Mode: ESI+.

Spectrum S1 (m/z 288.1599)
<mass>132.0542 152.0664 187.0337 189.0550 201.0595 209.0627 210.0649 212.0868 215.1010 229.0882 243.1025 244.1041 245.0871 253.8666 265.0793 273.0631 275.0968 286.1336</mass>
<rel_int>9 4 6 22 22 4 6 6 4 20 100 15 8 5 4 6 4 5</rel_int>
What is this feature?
The ion is C17H22NO3+. Estimated probability 0.96. Retention time: 6.1 min.
Fragment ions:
  189.0550 C11H9O3+ (loss of C6H13N)
  229.0882 C14H13O3+ (loss of C3H9N)
  243.1025 C15H15O3+ (loss of C2H7N)

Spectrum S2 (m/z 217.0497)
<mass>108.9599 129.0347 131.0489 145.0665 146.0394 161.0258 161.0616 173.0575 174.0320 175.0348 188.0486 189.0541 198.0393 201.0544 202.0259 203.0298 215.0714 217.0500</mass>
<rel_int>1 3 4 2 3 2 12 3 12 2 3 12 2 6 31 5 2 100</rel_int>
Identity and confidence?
C12H9O4+; most likely C12H8O4 as [M+H]+. No structure assigned. Likely class: Coumarins and derivatives. Estimated probability 0.97. Retention time: 6.1 min.
Fragment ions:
  129.0347 C9H5O+ (loss of C3H4O3)
  131.0489 C9H7O+ (loss of C3H2O3)
  189.0541 C11H9O3+ (loss of CO)
  217.0500 C12H9O4+ (precursor)
Candidates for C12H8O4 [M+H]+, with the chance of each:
  30% sphondin, COc1cc2ccc(=O)oc2c2ccoc12
  8% 4-methoxyfuro[3,2-g]chromen-5-one, COc1c2ccoc2cc2occc(=O)c12
  6% Isobergaptene, COc1cc2occc2c2oc(=O)ccc12
  5% 3-methoxyfuro[2,3-h]chromen-2-one, COc1cc2ccc3occc3c2oc1=O
  4% methoxsalen, COc1c2occc2cc2ccc(=O)oc12
  47% something else

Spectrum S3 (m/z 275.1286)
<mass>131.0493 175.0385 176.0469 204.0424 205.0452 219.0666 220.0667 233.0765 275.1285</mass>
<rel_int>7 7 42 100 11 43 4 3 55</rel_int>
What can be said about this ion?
Tentative: O-Methylcedrelopsin (C16H18O4, [M+H]+), COc1cc2ccc(=O)oc2c(CC=C(C)C)c1OC, or a close isomer. Belongs to Phenylpropanoids and polyketides / Coumarins and derivatives. Retention time: 6.3 min.
Fragment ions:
  131.0493 C9H7O+
  175.0385 C10H7O3+
  219.0666 C12H11O4+ (loss of C4H8)
  275.1285 C16H19O4+ (precursor)

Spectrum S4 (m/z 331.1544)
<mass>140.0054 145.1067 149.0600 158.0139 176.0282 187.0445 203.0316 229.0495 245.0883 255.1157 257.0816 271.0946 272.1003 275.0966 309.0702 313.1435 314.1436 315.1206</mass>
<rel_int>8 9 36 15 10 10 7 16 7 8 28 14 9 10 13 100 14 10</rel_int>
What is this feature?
The ion is C19H23O5+. Estimated probability 0.93. Retention time: 6.3 min.
Fragment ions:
  149.0600 C9H9O2+
  229.0495 C13H9O4+
  257.0816 C15H13O4+ (loss of C4H10O)
  271.0946 C16H15O4+ (loss of C3H8O)
  313.1435 C19H21O4+ (loss of H2O)
  315.1206 C18H19O5+ (loss of CH4)

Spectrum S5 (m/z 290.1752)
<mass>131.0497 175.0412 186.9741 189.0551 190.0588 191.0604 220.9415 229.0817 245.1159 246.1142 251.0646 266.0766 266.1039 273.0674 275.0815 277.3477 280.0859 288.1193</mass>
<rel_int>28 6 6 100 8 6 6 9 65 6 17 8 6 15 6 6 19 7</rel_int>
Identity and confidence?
The ion is C17H24NO3+. Estimated probability 0.93. Retention time: 6.3 min.
Fragment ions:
  131.0497 C9H7O+
  189.0551 C11H9O3+
  245.1159 C15H17O3+ (loss of C2H7N)
  246.1142 C14H16NO3+ (loss of C3H8)

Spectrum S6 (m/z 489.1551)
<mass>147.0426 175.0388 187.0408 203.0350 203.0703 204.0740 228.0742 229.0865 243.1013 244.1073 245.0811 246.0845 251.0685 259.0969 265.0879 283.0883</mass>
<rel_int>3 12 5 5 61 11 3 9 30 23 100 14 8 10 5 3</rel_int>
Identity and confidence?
The ion is C28H25O8+. Likely class: Coumarins and derivatives. Estimated probability 0.97. Retention time: 6.4 min.
Fragment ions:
  175.0388 C10H7O3+
  187.0408 C11H7O3+
  203.0350 C11H7O4+
  203.0703 C12H11O3+
  229.0865 C14H13O3+
  243.1013 C15H15O3+
  245.0811 C14H13O4+
  251.0685 C16H11O3+
  259.0969 C15H15O4+
  265.0879 C17H13O3+

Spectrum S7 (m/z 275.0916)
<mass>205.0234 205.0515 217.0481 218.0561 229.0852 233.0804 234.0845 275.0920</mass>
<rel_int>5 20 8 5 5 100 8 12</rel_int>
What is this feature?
The ion is C15H15O5+. Estimated probability 1.00. Retention time: 6.5 min.
Fragment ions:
  205.0515 C11H9O4+ (loss of C4H6O)
  217.0481 C12H9O4+ (loss of C3H6O)
  229.0852 C14H13O3+ (loss of CH2O2)
  233.0804 C13H13O4+ (loss of C2H2O)
  275.0920 C15H15O5+ (precursor)

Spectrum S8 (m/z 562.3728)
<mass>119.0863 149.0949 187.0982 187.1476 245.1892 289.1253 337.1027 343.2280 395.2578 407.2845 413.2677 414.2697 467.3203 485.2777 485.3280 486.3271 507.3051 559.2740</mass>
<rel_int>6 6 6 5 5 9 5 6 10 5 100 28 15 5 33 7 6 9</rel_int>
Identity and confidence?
C32H52NO7+; most likely C32H48O7 as [M+NH4]+. No structure assigned. Estimated probability 0.92. Retention time: 6.7 min.
Fragment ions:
  119.0863 C9H11+
  149.0949 C10H13O+
  187.0982 C9H15O4+
  187.1476 C14H19+
  245.1892 C17H25O+
  289.1253 C20H17O2+
  343.2280 C22H31O3+
  413.2677 C26H37O4+
  467.3203 C30H43O4+ (loss of C2H9NO3)
  485.3280 C30H45O5+ (loss of C2H7NO2)

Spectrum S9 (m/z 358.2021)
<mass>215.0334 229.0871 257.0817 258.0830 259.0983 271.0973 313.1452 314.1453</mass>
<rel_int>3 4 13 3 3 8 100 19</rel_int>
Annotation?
The ion is C21H28NO4+. Estimated probability 0.96. Retention time: 6.8 min.
Fragment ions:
  229.0871 C14H13O3+
  257.0817 C15H13O4+
  271.0973 C16H15O4+ (loss of C5H13N)
  313.1452 C19H21O4+ (loss of C2H7N)

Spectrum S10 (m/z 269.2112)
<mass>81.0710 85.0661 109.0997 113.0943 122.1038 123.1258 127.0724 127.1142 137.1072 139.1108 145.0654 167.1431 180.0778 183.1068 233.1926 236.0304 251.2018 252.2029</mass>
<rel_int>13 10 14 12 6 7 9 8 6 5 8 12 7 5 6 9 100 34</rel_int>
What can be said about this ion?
The ion is C16H29O3+. Estimated probability 0.93. Retention time: 6.8 min.
Fragment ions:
  81.0710 C6H9+
  85.0661 C5H9O+
  139.1108 C9H15O+
  167.1431 C11H19O+
  251.2018 C16H27O2+ (loss of H2O)
Candidates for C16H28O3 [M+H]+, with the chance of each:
  19% NP45, CC1(C)CCCC2(C)C1CCC(C)(O)C2CC(=O)O
  81% something else

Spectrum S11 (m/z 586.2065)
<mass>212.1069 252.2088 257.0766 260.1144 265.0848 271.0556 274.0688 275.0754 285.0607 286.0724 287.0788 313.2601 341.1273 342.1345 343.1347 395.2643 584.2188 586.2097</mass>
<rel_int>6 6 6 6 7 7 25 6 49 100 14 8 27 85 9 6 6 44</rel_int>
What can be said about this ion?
C33H32NO9+; most likely C33H31NO9 as [M+H]+. No structure assigned. Likely class: Quinolines and derivatives. Estimated probability 0.92. Retention time: 6.8 min.
Fragment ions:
  212.1069 C14H14NO+
  260.1144 C11H18NO6+
  265.0848 C17H13O3+
  275.0754 C11H15O8+
  285.0607 C12H13O8+
  286.0724 C15H12NO5+
  342.1345 C19H20NO5+
  343.1347 C23H19O3+
  586.2097 C33H32NO9+ (precursor)

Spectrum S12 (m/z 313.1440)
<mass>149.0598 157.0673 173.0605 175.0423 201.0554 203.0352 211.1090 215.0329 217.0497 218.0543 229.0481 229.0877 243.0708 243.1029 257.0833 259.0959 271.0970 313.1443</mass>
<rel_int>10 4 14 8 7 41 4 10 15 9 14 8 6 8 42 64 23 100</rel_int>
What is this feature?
The ion is C19H21O4+. Estimated probability 0.99. Retention time: 6.9 min.
Fragment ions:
  149.0598 C9H9O2+
  173.0605 C11H9O2+
  201.0554 C12H9O3+
  203.0352 C11H7O4+
  215.0329 C12H7O4+ (loss of C7H14)
  217.0497 C12H9O4+ (loss of C7H12)
  229.0481 C13H9O4+ (loss of C6H12)
  229.0877 C14H13O3+ (loss of C5H8O)
  243.1029 C15H15O3+ (loss of C4H6O)
  257.0833 C15H13O4+ (loss of C4H8)
  259.0959 C15H15O4+ (loss of C4H6)
  271.0970 C16H15O4+ (loss of C3H6)
  313.1443 C19H21O4+ (precursor)

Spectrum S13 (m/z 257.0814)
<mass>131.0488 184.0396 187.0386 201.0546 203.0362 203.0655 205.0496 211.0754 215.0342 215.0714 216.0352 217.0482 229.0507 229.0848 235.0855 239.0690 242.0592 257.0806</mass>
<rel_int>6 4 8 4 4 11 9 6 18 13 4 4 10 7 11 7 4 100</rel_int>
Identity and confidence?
The ion is C15H13O4+. Estimated probability 0.99. Retention time: 7.1 min.
Fragment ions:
  131.0488 C9H7O+
  187.0386 C11H7O3+ (loss of C4H6O)
  201.0546 C12H9O3+ (loss of C3H4O)
  205.0496 C11H9O4+ (loss of C4H4)
  211.0754 C14H11O2+ (loss of CH2O2)
  215.0342 C12H7O4+ (loss of C3H6)
  215.0714 C13H11O3+ (loss of C2H2O)
  217.0482 C12H9O4+ (loss of C3H4)
  229.0507 C13H9O4+ (loss of C2H4)
  229.0848 C14H13O3+ (loss of CO)
  239.0690 C15H11O3+ (loss of H2O)
  257.0806 C15H13O4+ (precursor)

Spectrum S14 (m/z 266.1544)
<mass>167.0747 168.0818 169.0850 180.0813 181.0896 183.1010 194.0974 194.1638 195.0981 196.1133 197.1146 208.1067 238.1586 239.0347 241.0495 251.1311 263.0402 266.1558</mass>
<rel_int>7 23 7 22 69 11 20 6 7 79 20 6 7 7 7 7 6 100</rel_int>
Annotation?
The ion is C18H20NO+. Estimated probability 1.00. Retention time: 7.1 min.
Fragment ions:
  168.0818 C12H10N+ (loss of C6H10O)
  180.0813 C13H10N+ (loss of C5H10O)
  194.0974 C14H12N+ (loss of C4H8O)
  196.1133 C14H14N+ (loss of C4H6O)
  238.1586 C17H20N+ (loss of CO)
  266.1558 C18H20NO+ (precursor)

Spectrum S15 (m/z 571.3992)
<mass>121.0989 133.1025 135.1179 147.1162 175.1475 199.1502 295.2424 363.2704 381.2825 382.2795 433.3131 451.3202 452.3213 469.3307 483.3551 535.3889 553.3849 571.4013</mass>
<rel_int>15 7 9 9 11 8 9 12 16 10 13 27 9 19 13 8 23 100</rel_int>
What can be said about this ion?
The ion is C35H55O6+. Estimated probability 0.99. Retention time: 7.2 min.
Fragment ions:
  133.1025 C10H13+
  135.1179 C10H15+
  147.1162 C11H15+
  175.1475 C13H19+
  199.1502 C15H19+
  295.2424 C22H31+
  363.2704 C26H35O+
  381.2825 C26H37O2+
  451.3202 C30H43O3+
  469.3307 C30H45O4+
  553.3849 C35H53O5+ (loss of H2O)
  571.4013 C35H55O6+ (precursor)

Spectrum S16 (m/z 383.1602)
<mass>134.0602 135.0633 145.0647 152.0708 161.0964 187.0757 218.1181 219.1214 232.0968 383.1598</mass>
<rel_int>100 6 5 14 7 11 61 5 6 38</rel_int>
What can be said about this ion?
C21H23N2O5+; most likely C21H22N2O5 as [M+H]+. No structure assigned. Estimated probability 0.95. Retention time: 7.3 min.
Fragment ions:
  134.0602 C8H8NO+
  145.0647 C10H9O+
  152.0708 C8H10NO2+
  161.0964 C11H13O+
  187.0757 C12H11O2+
  218.1181 C13H16NO2+
  232.0968 C13H14NO3+
  383.1598 C21H23N2O5+ (precursor)

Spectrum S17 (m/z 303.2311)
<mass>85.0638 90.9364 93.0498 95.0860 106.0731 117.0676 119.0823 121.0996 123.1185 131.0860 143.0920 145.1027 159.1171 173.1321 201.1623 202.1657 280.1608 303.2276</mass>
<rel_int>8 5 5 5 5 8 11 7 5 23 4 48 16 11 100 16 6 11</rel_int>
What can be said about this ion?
The ion is C20H31O2+. Likely class: Prenol lipids. Estimated probability 1.00. Retention time: 7.9 min.
Fragment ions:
  85.0638 C5H9O+
  95.0860 C7H11+
  123.1185 C9H15+
  131.0860 C10H11+
  145.1027 C11H13+
  159.1171 C12H15+
  173.1321 C13H17+
  201.1623 C15H21+

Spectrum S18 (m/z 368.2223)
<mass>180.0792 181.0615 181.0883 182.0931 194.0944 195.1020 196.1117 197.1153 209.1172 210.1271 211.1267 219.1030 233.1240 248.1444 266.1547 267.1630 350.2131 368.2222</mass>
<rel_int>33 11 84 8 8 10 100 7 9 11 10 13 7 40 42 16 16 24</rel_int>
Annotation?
The ion is C23H30NO3+. Estimated probability 0.99. Retention time: 8.5 min.
Fragment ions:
  195.1020 C11H15O3+
  196.1117 C14H14N+
  209.1172 C12H17O3+
  210.1271 C15H16N+
  219.1030 C13H15O3+
  248.1444 C18H18N+
  266.1547 C18H20NO+
  350.2131 C23H28NO2+ (loss of H2O)
  368.2222 C23H30NO3+ (precursor)

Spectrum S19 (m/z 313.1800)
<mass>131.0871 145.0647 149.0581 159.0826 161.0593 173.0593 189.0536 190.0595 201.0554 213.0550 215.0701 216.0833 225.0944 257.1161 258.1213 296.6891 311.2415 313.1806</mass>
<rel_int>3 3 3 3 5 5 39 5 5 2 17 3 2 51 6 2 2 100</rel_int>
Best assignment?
C20H25O3+; most likely C20H24O3 as [M+H]+. No structure assigned. Estimated probability 0.93. Retention time: 8.6 min.
Fragment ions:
  131.0871 C10H11+
  145.0647 C10H9O+
  161.0593 C10H9O2+
  173.0593 C11H9O2+
  189.0536 C11H9O3+
  201.0554 C12H9O3+
  213.0550 C13H9O3+
  215.0701 C13H11O3+ (loss of C7H14)
  257.1161 C16H17O3+ (loss of C4H8)
  313.1806 C20H25O3+ (precursor)

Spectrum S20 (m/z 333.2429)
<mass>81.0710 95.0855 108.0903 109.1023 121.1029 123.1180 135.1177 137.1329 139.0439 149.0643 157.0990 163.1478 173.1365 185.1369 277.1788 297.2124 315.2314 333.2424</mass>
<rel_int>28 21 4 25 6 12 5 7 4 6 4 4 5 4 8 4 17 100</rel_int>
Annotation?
The ion is C21H33O3+. Estimated probability 1.00. Retention time: 9.1 min.
Fragment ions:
  81.0710 C6H9+
  95.0855 C7H11+
  109.1023 C8H13+
  123.1180 C9H15+
  135.1177 C10H15+
  137.1329 C10H17+
  163.1478 C12H19+
  277.1788 C17H25O3+ (loss of C4H8)
  315.2314 C21H31O2+ (loss of H2O)
  333.2424 C21H33O3+ (precursor)

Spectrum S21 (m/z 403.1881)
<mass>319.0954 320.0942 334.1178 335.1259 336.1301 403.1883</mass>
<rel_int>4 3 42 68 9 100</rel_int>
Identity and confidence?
C24H28NaO4+; most likely C24H28O4 as [M+Na]+. No structure assigned. Estimated probability 0.98. Retention time: 9.4 min.
Fragment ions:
  319.0954 C18H16NaO4+ (loss of C6H12)
  335.1259 C19H20NaO4+ (loss of C5H8)
  403.1883 C24H28NaO4+ (precursor)
Candidates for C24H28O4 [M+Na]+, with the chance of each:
  26% Ponfolin, C=CC(C)(C)Oc1c2c(c(C(C)(C)C=C)c3oc(=O)ccc13)OC(C)(C)C=C2
  4% Clausarin, C=CC(C)(C)c1cc2c(O)c3c(c(C(C)(C)C=C)c2oc1=O)OC(C)(C)C=C3
  70% something else

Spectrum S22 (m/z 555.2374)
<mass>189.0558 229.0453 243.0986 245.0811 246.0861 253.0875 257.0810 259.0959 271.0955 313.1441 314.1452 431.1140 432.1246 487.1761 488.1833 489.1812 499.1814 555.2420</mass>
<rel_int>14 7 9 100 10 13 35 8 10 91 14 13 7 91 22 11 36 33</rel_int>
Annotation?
C34H35O7+; most likely C34H34O7 as [M+H]+. No structure assigned. Estimated probability 0.91. Retention time: 9.6 min.
Fragment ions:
  189.0558 C11H9O3+
  245.0811 C14H13O4+
  253.0875 C16H13O3+
  257.0810 C15H13O4+
  259.0959 C15H15O4+
  271.0955 C16H15O4+
  313.1441 C19H21O4+
  431.1140 C25H19O7+
  487.1761 C29H27O7+ (loss of C5H8)
  555.2420 C34H35O7+ (precursor)

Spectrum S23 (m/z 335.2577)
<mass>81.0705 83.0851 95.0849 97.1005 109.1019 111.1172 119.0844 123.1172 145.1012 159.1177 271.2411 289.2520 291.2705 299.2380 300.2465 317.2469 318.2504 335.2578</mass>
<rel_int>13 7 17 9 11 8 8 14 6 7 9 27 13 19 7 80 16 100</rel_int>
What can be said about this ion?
The ion is C21H35O3+. Estimated probability 0.99. Retention time: 9.7 min.
Fragment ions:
  81.0705 C6H9+
  83.0851 C6H11+
  95.0849 C7H11+
  97.1005 C7H13+
  109.1019 C8H13+
  111.1172 C8H15+
  119.0844 C9H11+
  123.1172 C9H15+
  145.1012 C11H13+
  159.1177 C12H15+
  271.2411 C20H31+ (loss of CH2O2 + H2O)
  289.2520 C20H33O+ (loss of CH2O2)
  291.2705 C20H35O+ (loss of CO2)
  299.2380 C21H31O+ (loss of 2 H2O)
  317.2469 C21H33O2+ (loss of H2O)
  335.2578 C21H35O3+ (precursor)

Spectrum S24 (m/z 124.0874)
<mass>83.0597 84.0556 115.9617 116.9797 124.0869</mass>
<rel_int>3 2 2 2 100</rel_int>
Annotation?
The ion is C6H10N3+. Estimated probability 1.00. Retention time: 10.7 min.
Fragment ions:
  83.0597 C4H7N2+ (loss of C2H3N)
  84.0556 C3H6N3+ (loss of C3H4)
  124.0869 C6H10N3+ (precursor)

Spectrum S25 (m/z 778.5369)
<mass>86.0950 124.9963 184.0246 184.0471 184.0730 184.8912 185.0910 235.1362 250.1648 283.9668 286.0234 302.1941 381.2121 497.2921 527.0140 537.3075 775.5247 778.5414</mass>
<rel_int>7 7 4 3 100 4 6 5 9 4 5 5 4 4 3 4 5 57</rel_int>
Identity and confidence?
Lipid: PC 36:6 (C44H76NO8P, [M+H]+). Retention time: 11.9 min.
Fragment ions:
  184.0246 C7H6NO5+
  184.0730 C5H15NO4P+
  250.1648 C11H24NO5+
  302.1941 C15H28NO5+
  778.5414 C44H77NO8P+ (precursor)

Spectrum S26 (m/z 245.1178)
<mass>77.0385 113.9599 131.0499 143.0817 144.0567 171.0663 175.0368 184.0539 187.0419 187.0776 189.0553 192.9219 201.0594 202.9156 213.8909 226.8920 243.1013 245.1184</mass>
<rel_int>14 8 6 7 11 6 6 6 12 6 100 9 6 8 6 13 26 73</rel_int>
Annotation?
C15H17O3+; most likely C15H16O3 as [M+H]+. No structure assigned. Likely class: Coumarins and derivatives. Estimated probability 0.92. Retention time: 15.0 min.
Fragment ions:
  77.0385 C6H5+
  131.0499 C9H7O+
  189.0553 C11H9O3+ (loss of C4H8)
  245.1184 C15H17O3+ (precursor)
Candidates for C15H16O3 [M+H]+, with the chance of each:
  20% 7-methoxy-8-pent-2-enylchromen-2-one, CCC=CCc1c(OC)ccc2ccc(=O)oc12
  12% Osthole, COc1ccc2ccc(=O)oc2c1CC=C(C)C
  68% something else

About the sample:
Species: Citrus sinensis
Mass spectrometer: maXis 4G
Preparation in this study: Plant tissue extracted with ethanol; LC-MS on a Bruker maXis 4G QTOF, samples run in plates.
Hlb disease rating: 2
Strain: Valencia
Material: Roots
Health: Unclassified
Genotype: rootstock: Swingle
Dataset: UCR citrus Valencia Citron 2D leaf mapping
